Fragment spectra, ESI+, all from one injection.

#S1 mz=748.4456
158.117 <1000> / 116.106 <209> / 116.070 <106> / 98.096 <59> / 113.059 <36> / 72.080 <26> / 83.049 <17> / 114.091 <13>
Main product ions: 158.117 C8H16NO2+, 116.106 C6H14NO+, 116.070 C5H10NO2+, 98.096 C6H12N+. Ion formula C37H66NO14+; adduct and structure open. Class: Organooxygen compounds. (p = 0.95). Elutes at 354 s.

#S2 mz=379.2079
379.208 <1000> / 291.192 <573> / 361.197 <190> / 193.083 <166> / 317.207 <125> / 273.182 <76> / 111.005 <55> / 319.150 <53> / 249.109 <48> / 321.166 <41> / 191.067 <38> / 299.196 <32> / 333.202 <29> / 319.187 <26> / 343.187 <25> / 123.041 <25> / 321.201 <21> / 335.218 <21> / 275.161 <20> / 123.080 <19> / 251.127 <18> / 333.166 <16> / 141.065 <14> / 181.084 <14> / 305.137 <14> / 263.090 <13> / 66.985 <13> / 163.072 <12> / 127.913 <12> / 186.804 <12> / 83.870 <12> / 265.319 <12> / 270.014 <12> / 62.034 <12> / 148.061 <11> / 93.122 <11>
Likely formula C19H32O6 ([M+Na]+, ion C19H32NaO6+). (p = 0.95). Elutes at 421 s.
Possible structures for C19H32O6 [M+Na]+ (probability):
- CC1CCCC2(C)OC2CCOC(=O)CC(O)C(C)C(=O)C(C)C1O: 14%
- CC1CCCC2OC2CCOC(=O)CC(O)C(C)(C)C(=O)C(C)C1O: 9%
- Octalactin A, CC(C)C(O)CC1OC1(C)C(=O)C(C)C1CCC(C)C(O)CC(=O)O1: 8%
- CCC1OC(=O)CC(O)C(C)C(O)C(C)CC(C)C(=O)C=CC1(C)O (in silico): 3%
- other: 66%

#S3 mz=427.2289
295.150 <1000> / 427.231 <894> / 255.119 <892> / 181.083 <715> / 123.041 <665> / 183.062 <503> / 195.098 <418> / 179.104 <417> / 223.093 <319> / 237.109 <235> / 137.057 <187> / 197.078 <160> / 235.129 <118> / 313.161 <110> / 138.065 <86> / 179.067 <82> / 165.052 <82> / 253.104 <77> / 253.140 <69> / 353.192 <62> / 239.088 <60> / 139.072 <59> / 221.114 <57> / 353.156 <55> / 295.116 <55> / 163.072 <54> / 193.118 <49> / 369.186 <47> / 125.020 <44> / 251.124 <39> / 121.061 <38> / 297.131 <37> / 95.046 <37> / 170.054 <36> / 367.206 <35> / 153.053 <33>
Fragments: 295.150 C14H24NaO5+, 255.119 C11H20NaO5+. Likely formula C20H36O8 ([M+Na]+, ion C20H36NaO8+). (p = 0.98). Elutes at 353 s.

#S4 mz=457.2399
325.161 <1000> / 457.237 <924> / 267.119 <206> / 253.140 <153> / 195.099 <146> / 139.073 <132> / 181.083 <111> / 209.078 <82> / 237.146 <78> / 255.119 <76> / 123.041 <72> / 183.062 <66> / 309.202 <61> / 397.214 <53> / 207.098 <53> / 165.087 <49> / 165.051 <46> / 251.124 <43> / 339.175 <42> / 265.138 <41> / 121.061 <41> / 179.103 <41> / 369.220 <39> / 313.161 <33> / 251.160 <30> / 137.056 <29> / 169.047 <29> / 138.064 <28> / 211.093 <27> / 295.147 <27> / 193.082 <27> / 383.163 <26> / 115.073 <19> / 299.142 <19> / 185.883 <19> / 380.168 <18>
Assigned ions: 325.161 C15H26NaO6+, 267.119 C12H20NaO5+, 253.140 C12H22NaO4+, 195.099 C9H16NaO3+, 181.083 C8H14NaO3+, 139.073 C6H12NaO2+. Likely formula C21H38O9 ([M+Na]+, ion C21H38NaO9+). (p = 0.91). Elutes at 292 s.

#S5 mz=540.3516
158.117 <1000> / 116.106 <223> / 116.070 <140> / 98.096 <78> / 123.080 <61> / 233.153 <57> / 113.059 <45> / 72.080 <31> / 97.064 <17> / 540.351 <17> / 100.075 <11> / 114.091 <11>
Ion formula C29H50NO8+; adduct and structure open. (p = 1.00). Elutes at 311 s.

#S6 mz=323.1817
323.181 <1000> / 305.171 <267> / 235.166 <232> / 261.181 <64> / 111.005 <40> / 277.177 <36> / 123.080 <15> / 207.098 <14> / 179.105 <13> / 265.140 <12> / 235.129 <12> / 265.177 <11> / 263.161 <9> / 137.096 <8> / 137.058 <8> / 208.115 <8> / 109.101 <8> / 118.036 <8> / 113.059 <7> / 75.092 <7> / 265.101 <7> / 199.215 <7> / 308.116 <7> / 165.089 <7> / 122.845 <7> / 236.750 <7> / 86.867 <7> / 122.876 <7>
Main product ions: 305.171 C16H26NaO4+, 261.181 C15H26NaO2+, 235.166 C13H24NaO2+. Likely formula C16H28O5 ([M+Na]+, ion C16H28NaO5+). (p = 0.94). Elutes at 422 s.

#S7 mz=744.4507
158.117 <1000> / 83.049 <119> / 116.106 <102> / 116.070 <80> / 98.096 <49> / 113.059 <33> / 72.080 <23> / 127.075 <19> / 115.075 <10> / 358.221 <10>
Ion formula C38H66NO13+; adduct and structure open. Class: Organooxygen compounds. (p = 1.00). Elutes at 382 s.

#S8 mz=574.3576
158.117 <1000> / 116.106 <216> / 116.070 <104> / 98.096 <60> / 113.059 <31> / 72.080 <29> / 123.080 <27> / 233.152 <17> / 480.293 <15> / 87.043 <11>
Peaks explained: 158.117 C8H16NO2+, 116.106 C6H14NO+. Ion formula C29H52NO10+; adduct and structure open. Class: Organooxygen compounds. (p = 0.99). Elutes at 309 s.

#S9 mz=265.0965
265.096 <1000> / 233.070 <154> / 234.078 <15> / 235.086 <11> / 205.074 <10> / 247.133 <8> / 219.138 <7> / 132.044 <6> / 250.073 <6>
Fragments: 235.086 C15H11N2O+, 233.070 C15H9N2O+. Ion formula C16H13N2O2+; adduct and structure open. (p = 0.99). Elutes at 339 s.

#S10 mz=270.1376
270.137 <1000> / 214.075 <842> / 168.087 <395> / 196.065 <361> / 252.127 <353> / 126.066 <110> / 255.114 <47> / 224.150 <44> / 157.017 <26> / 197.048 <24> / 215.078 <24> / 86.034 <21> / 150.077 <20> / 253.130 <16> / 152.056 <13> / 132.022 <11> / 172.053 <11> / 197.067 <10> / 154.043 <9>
Likely formula C11H19N5OS ([M+H]+, ion C11H20N5OS+). Class: Triazines. (p = 0.99). Elutes at 372 s.
Possible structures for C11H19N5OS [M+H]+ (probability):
- CS(=O)c1nc(NC2CC2)nc(NC(C)(C)C)n1: 49%
- other: 51%

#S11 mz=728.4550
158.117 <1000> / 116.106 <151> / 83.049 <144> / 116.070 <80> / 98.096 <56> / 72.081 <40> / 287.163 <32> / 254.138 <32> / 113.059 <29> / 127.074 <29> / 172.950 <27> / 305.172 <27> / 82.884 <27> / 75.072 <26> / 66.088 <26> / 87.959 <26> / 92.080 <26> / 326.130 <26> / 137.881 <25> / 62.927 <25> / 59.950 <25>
Assigned ions: 158.117 C8H16NO2+, 116.106 C6H14NO+, 116.070 C5H10NO2+, 98.096 C6H12N+, 83.049 C5H7O+. Ion formula C38H66NO12+; adduct and structure open. Class: Organooxygen compounds. (p = 1.00). Elutes at 417 s.

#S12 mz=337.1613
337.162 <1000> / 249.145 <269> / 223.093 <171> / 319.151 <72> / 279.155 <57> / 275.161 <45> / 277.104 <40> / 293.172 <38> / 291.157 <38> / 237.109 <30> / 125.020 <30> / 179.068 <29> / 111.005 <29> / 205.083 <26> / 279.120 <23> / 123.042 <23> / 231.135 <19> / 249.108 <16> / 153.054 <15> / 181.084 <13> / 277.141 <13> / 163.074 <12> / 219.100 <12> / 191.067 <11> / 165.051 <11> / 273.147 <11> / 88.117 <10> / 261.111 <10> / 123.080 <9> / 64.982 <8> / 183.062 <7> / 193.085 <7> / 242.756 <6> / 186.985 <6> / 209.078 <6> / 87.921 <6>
Likely formula C16H26O6 ([M+Na]+, ion C16H26NaO6+). (p = 0.97). Elutes at 304 s.

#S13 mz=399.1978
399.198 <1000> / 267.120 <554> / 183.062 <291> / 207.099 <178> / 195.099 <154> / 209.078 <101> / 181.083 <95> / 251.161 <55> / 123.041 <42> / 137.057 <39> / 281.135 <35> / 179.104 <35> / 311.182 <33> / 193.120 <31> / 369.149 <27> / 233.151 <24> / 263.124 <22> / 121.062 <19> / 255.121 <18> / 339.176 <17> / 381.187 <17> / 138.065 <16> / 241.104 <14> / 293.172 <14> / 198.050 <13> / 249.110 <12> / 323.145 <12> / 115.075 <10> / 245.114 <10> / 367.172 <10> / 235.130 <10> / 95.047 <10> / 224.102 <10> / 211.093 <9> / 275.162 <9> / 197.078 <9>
Likely formula C18H32O8 ([M+Na]+, ion C18H32NaO8+). (p = 0.98). Elutes at 285 s.

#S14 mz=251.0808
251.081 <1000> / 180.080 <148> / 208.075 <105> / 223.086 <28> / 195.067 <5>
Fragment formulas: 223.086 C14H11N2O+, 208.075 C14H10NO+, 180.080 C13H10N+. Likely formula C15H10N2O2 ([M+H]+, ion C15H11N2O2+). (p = 0.93). Elutes at 282 s.
Possible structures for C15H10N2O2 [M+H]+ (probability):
- spiro[fluorene-9,5'-imidazolidine]-2',4'-dione, O=C1NC(=O)C2(N1)c1ccccc1-c1ccccc12: 21%
- spiro[fluorene-1,5'-imidazolidine]-2',4'-dione, O=C1NC(=O)C2(C=CC=C3C2=Cc2ccccc23)N1: 13%
- 10-methylpyrrolo[3,4-a]carbazole-1,3-dione, Cn1c2ccccc2c2ccc3c(c21)C(=O)NC3=O: 4%
- 4,4'-Diphenylmethane diisocyanate, O=C=Nc1ccc(Cc2ccc(N=C=O)cc2)cc1: 4%
- other: 58%

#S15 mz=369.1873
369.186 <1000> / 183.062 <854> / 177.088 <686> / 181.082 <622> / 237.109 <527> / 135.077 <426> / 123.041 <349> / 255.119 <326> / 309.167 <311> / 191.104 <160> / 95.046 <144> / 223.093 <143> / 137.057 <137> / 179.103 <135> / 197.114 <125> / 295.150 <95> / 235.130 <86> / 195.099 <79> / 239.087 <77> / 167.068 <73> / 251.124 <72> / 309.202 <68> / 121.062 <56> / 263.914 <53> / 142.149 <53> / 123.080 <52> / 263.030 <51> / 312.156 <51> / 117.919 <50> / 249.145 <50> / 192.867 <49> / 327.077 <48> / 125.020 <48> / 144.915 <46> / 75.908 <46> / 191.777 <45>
Likely formula C17H30O7 ([M+Na]+, ion C17H30NaO7+). (p = 0.90). Elutes at 407 s.

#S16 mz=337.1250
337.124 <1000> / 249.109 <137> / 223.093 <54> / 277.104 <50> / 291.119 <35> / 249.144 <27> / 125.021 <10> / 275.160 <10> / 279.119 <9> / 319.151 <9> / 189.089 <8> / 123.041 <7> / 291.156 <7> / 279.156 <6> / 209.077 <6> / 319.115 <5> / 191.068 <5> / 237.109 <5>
Fragment formulas: 291.119 C14H20NaO5+, 279.119 C13H20NaO5+, 277.104 C13H18NaO5+, 249.109 C12H18NaO4+, 223.093 C10H16NaO4+, 125.021 C4H6NaO3+. Likely formula C15H22O7 ([M+Na]+, ion C15H22NaO7+). (p = 0.98). Elutes at 289 s.

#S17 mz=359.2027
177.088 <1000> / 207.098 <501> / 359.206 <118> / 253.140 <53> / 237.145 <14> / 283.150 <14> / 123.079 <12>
Fragments: 253.140 C10H17N6O2+, 177.088 C7H9N6+. Ion formula C14H27N6O5+; adduct and structure open. Class: Organonitrogen compounds. (p = 0.97). Elutes at 380 s.
Possible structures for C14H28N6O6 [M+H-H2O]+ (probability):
- COCN(CO)c1nc(N(COC)COC)nc(N(COC)COC)n1: 30%
- other: 70%

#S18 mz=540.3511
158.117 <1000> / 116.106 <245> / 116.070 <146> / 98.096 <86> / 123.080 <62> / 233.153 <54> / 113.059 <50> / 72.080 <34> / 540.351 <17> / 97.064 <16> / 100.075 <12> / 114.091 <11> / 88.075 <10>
Fragment formulas: 158.117 C8H16NO2+, 116.106 C6H14NO+, 116.070 C5H10NO2+, 98.096 C6H12N+. Ion formula C29H50NO8+; adduct and structure open. (p = 1.00). Elutes at 376 s.

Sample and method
Acquired on: LTQ Orbitrap Elite
Material: sea spray aerosol on filter
Run type: standard
Data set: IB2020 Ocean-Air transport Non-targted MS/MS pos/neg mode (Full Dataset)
